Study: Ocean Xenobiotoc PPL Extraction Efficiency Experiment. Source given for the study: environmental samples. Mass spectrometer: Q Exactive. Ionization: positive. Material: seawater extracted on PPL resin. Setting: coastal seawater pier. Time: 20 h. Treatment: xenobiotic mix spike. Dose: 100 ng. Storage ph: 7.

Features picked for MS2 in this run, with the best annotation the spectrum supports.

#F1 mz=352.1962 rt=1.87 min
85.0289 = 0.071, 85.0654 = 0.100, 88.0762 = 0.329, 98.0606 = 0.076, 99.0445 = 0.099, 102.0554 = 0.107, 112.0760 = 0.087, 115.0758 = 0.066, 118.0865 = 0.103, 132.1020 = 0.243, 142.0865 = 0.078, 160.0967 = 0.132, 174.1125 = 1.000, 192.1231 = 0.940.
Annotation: Ion formula C15H30NO8+; adduct and structure open. Likely class: Organooxygen compounds.
Peak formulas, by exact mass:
m/z 85.0289 C4H5O2+
m/z 85.0654 C5H9O+
m/z 88.0762 C4H10NO+
m/z 98.0606 C5H8NO+
m/z 99.0445 C5H7O2+
m/z 102.0554 C4H8NO2+
m/z 112.0760 C6H10NO+
m/z 115.0758 C6H11O2+
m/z 118.0865 C5H12NO2+
m/z 132.1020 C6H14NO2+
m/z 142.0865 C7H12NO2+
m/z 160.0967 C7H14NO3+ (C8H16O5 lost)
m/z 174.1125 C8H16NO3+ (C7H14O5 lost)
m/z 192.1231 C8H18NO4+ (C7H12O4 lost)

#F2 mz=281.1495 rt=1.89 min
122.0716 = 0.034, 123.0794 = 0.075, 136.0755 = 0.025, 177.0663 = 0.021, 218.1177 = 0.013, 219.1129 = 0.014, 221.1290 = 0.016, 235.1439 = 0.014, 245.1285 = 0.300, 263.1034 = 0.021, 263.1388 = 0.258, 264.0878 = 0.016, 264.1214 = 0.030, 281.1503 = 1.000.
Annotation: Ion formula C14H21N2O4+; adduct and structure open.
Peak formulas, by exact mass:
m/z 136.0755 C8H10NO+ (C6H11NO3 lost)
m/z 177.0663 C9H9N2O2+ (C5H12O2 lost)
m/z 218.1177 C13H16NO2+ (CH5NO2 lost)
m/z 219.1129 C12H15N2O2+ (C2H6O2 lost)
m/z 221.1290 C12H17N2O2+ (C2H4O2 lost)
m/z 235.1439 C13H19N2O2+ (CH2O2 lost)
m/z 245.1285 C14H17N2O2+ (2 H2O lost)
m/z 263.1388 C14H19N2O3+ (H2O lost)
m/z 281.1503 precursor

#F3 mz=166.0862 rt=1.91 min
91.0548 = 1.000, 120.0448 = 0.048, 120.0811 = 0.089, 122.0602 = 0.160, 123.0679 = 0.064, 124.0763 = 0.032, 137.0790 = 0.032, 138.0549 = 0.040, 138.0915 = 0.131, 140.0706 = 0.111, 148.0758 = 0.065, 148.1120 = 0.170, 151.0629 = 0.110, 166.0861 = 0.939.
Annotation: Ion formula C9H12NO2+; adduct and structure open.
Peak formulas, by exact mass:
m/z 91.0548 C7H7+ (C2H5NO2 lost)
m/z 120.0448 C7H6NO+ (C2H6O lost)
m/z 120.0811 C8H10N+ (CH2O2 lost)
m/z 122.0602 C7H8NO+ (C2H4O lost)
m/z 138.0549 C7H8NO2+ (C2H4 lost)
m/z 138.0915 C8H12NO+ (CO lost)
m/z 140.0706 C7H10NO2+ (C2H2 lost)
m/z 148.0758 C9H10NO+ (H2O lost)
m/z 151.0629 C8H9NO2+•
m/z 166.0861 precursor

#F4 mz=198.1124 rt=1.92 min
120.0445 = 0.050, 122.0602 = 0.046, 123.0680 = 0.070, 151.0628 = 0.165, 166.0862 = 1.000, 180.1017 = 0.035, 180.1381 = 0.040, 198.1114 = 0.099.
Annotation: Ion C10H16NO3+, likely [M+H]+ of C10H15NO3; structure open.
Peak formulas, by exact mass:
m/z 120.0445 C7H6NO+ (C3H10O2 lost)
m/z 122.0602 C7H8NO+ (C3H8O2 lost)
m/z 151.0628 C8H9NO2+•
m/z 166.0862 C9H12NO2+ (CH4O lost)
m/z 198.1114 precursor

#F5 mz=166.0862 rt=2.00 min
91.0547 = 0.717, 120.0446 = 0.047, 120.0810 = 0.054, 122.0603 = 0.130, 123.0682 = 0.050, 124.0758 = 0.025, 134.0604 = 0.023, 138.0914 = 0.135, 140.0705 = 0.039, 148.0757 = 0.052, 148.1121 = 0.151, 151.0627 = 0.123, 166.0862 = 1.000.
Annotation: Ion formula C9H12NO2+; adduct and structure open.
Peak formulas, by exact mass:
m/z 91.0547 C7H7+ (C2H5NO2 lost)
m/z 120.0446 C7H6NO+ (C2H6O lost)
m/z 120.0810 C8H10N+ (CH2O2 lost)
m/z 122.0603 C7H8NO+ (C2H4O lost)
m/z 138.0914 C8H12NO+ (CO lost)
m/z 140.0705 C7H10NO2+ (C2H2 lost)
m/z 148.0757 C9H10NO+ (H2O lost)
m/z 151.0627 C8H9NO2+•
m/z 166.0862 precursor
